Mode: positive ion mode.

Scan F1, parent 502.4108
467.3734 999 C28H51O5+
313.2738 732 C19H37O3+
229.1436 576 C12H21O4+
109.1013 539 C8H13+
173.1172 227 C9H17O3+
95.0855 224 C7H11+
81.0700 129 C6H9+
85.1014 106 C6H13+
155.1065 102 C9H15O2+
83.0857 98 C6H11+
103.0389 97 C4H7O3+
155.1431 88 C10H19O+
119.0857 80 C9H11+
185.1535 78 C11H21O2+
123.1169 66 C9H15+
239.2374 54 C16H31O+
97.1013 51 C7H13+
137.0956 46 C9H13O+
502.4141 45 precursor
93.0698 39
236.1496 35
484.3942 32
ID: Ion formula C28H56NO6+; adduct and structure open. Likely class: Glycerolipids. It comes off at 706 s.

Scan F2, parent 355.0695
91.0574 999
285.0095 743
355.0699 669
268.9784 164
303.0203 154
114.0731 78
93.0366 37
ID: No confident match or formula. It comes off at 692 s.

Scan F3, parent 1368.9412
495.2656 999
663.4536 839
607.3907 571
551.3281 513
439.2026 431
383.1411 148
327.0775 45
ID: No confident match or formula. It comes off at 666 s.

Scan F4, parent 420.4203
100.1120 999 C6H14N+
420.4193 598 precursor
82.0652 167 C5H8N+
149.0233 120
100.0756 86 C5H10NO+
83.0856 72 C6H11+
150.0271 55
95.0854 51 C7H11+
83.0492 43 C5H7O+
97.1009 40
81.0700 37
85.1012 37
403.3922 36
ID: Formula only (level 4): C28H53NO, [M+H]+. It comes off at 747 s.

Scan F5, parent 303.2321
285.2212 999 C20H29O+
303.2306 820 precursor
119.0855 500 C9H11+
111.1169 403 C8H15+
123.1168 373 C9H15+
81.0700 280 C6H9+
135.0804 260 C9H11O+
95.0855 258 C7H11+
107.0855 250 C8H11+
257.2263 240 C19H29+
121.1011 239
267.2103 230 C20H27+
161.0962 223 C11H13O+
205.1589 212 C14H21O+
109.1012 201 C8H13+
147.1169 195 C11H15+
189.1274 193 C13H17O+
133.1011 177 C10H13+
163.1117 170 C11H15O+
159.1168 152 C12H15+
173.1326 150 C13H17+
145.1011 144 C11H13+
105.0698 137 C8H9+
187.1478 136 C14H19+
93.0699 127 C7H9+
217.1586 112 C15H21O+
135.1166 111 C10H15+
161.1325 111 C12H17+
149.0958 108 C10H13O+
147.0804 108 C10H11O+
201.1636 105 C15H21+
229.1592 102 C16H21O+
175.1116 100 C12H15O+
123.0802 98 C8H11O+
177.1272 96 C12H17O+
201.1273 95 C14H17O+
ID: Ion formula C20H31O2+; adduct and structure open. It comes off at 653 s.

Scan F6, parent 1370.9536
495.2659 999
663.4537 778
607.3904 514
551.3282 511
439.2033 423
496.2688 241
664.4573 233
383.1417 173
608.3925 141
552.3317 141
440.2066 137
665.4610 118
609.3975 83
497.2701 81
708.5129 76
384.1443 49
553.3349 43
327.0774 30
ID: No annotation. It comes off at 666 s.

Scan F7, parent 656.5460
116.0706 999 C5H10NO2+
84.0446 970 C4H6NO+
638.5369 364 C38H72NO6+
114.0551 255 C5H8NO2+
312.2539 251 C18H34NO3+
308.2583 240 C19H34NO2+
294.2429 234 C18H32NO2+
95.0855 190 C7H11+
326.2692 179 C19H36NO3+
234.2218 159 C16H28N+
606.5125 156
109.1011 132 C8H13+
81.0701 130 C6H9+
98.0603 124 C5H8NO+
235.2061 118 C16H27O+
656.5538 116
410.3263 114 C24H44NO4+
130.0862 113 C6H12NO2+
620.5239 108 C38H70NO5+
330.2638 92 C18H36NO4+
146.0811 91 C6H12NO3+
83.0856 84 C6H11+
133.1010 81 C10H13+
624.5211 79 C37H70NO6+
97.1014 77 C7H13+
123.1171 68 C9H15+
312.2902 63 C19H38NO2+
121.1012 62
119.0853 60 C9H11+
107.0856 60 C8H11+
467.3737 57 C28H51O5+
86.0601 53 C4H8NO+
276.2325 52 C18H30NO+
236.1489 51 C10H22NO5+
362.2901 49 C19H40NO5+
295.2299 48
ID: Likely formula C38H73NO7 ([M+H]+, ion C38H74NO7+). It comes off at 699 s.

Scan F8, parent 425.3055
425.3043 999 precursor
369.2424 399 C24H33O3+
383.2577 119 C25H35O3+
327.1950 82 C21H27O3+
323.2370 68 C23H31O+
257.1178 64 C16H17O3+
313.1811 62
267.1737 42 C19H23O+
211.1121 38 C15H15O+
283.1701 36 C19H23O2+
295.1687 34 C20H23O2+
351.2321 33 C24H31O2+
339.2315 32 C23H31O2+
382.2503 32
337.2528 30 C24H33O+
81.0700 28 C6H9+
325.2523 27 C23H33O+
109.1013 26 C8H13+
225.1275 25 C16H17O+
271.1337 23 C17H19O3+
239.1058 22 C16H15O2+
95.0854 22 C7H11+
83.0856 21 C6H11+
243.1738 21 C17H23O+
309.2196 19
107.0858 18 C8H11+
121.1010 18
367.2295 17
269.1908 15
135.1169 14
299.2362 14
281.1894 13
324.2443 13
109.0649 12
ID: Ion formula C28H41O3+; adduct and structure open. It comes off at 714 s.

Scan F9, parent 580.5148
89.0598 999
133.0859 547
563.4880 178 C32H67O7+
85.1013 173 C6H13+
177.1121 163
283.1752 162 C12H27O7+
97.1011 84 C7H13+
83.0857 53 C6H11+
87.0440 45 C4H7O2+
111.1167 38
95.0854 37
369.3730 36
107.0703 35
239.1484 34
99.1167 33
ID: Likely formula C32H66O7 ([M+NH4]+, ion C32H70NO7+). It comes off at 689 s.
Ranked candidates for C32H66O7 [M+NH4]+: CCCCCCCCCCCCCCCCCCCCOCCOCCOCCOCCOCCOCCO (in silico): 0.10; not listed: 0.90

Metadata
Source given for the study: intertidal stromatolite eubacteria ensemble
MS platform: Q Exactive
Method: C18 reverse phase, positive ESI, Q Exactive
Site: S4
Setting: stromatolite barrage pool
Material: pool water (dissolved organic matter)
Extract: methanol (100%)
Title: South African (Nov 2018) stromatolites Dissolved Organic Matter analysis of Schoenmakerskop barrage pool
